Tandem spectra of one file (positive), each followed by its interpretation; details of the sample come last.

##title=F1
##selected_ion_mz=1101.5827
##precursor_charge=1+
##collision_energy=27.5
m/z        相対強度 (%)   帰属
83.0497    22         C5H7O+
85.0289    100        C4H5O2+
95.0859    16         C7H11+
97.0287    21         C5H5O2+
109.1013   21         C8H13+
111.0442   26         C6H7O2+
123.1168   27         C9H15+
129.0546   43         C6H9O3+
437.3409   25         C30H45O2+
455.3516   43         C30H47O3+
Call: Composition C55H89O22+; not identified further.

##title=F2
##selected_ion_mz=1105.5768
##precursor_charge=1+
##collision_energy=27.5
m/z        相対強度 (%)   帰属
85.0288    100        C4H5O2+
95.0858    23         C7H11+
109.1013   24         C8H13+
129.0545   29         C6H9O3+
437.3407   45         C30H45O2+
455.3512   70         C30H47O3+
473.3617   56         C30H49O4+
635.4138   37
763.4606   42
781.4714   40
Call: C54H89O23+; most likely C54H88O23 as [M+H]+. No structure assigned.

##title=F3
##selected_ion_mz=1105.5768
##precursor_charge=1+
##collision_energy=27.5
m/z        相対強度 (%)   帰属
85.0288    100        C4H5O2+
95.0858    23         C7H11+
109.1013   24         C8H13+
129.0545   29         C6H9O3+
437.3407   45         C30H45O2+
455.3512   70         C30H47O3+
473.3617   56         C30H49O4+
635.4138   37
763.4606   42
781.4714   40
Call: C54H89O23+; most likely C54H88O23 as [M+H]+. No structure assigned.

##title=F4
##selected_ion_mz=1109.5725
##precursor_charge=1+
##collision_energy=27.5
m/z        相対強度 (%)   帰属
107.0857   10         C8H11+
109.1014   9          C8H13+
119.0856   10         C9H11+
133.1011   11         C10H13+
159.1166   10         C12H15+
471.3463   14         C30H47O4+
489.3568   100        C30H49O5+
507.3676   10         C30H51O6+
621.3987   56         C35H57O9+
767.4561   9          C41H67O13+
Call: C53H89O24+; most likely C53H88O24 as [M+H]+. No structure assigned.

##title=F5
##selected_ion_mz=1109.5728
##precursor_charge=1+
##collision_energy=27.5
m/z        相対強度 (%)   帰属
85.0289    23         C4H5O2+
107.0857   10         C8H11+
109.1013   9          C8H13+
119.0856   10         C9H11+
133.1010   10         C10H13+
159.1166   9          C12H15+
471.3463   15         C30H47O4+
489.3565   100        C30H49O5+
507.3674   10         C30H51O6+
621.3986   54         C35H57O9+
Call: C53H89O24+; most likely C53H88O24 as [M+H]+. No structure assigned.

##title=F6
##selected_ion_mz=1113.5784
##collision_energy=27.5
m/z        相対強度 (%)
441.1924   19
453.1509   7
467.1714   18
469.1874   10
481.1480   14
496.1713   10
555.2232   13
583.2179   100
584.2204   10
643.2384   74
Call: Not annotated.

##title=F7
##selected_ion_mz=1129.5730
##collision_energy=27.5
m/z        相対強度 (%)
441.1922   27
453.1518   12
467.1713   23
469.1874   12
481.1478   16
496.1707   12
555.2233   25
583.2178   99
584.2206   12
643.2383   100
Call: No confident match or formula.

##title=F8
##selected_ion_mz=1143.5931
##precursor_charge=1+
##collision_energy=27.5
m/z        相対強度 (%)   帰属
83.0496    52         C5H7O+
85.0289    100        C4H5O2+
97.0287    22         C5H5O2+
109.1013   21         C8H13+
111.0442   51         C6H7O2+
121.1012   17         C9H13+
123.1168   31         C9H15+
129.0546   40         C6H9O3+
437.3409   30         C30H45O2+
455.3514   52         C30H47O3+
Call: Composition C57H91O23+; not identified further.

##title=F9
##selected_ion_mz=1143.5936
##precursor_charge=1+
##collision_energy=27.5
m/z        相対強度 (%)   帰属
83.0496    28         C5H7O+
85.0289    100        C4H5O2+
95.0859    23         C7H11+
97.0287    33         C5H5O2+
109.1013   28         C8H13+
111.0442   27         C6H7O2+
123.1168   42         C9H15+
171.0650   32         C8H11O4+
437.3407   47         C30H45O2+
455.3513   82         C30H47O3+
Call: Composition C57H91O23+; not identified further.

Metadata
Source given for the study: Ziziphus jujuba
MS platform: Q Exactive
Project: Reference metabolome of Ziziphus jujuba, several tissues, redundant spectra removed
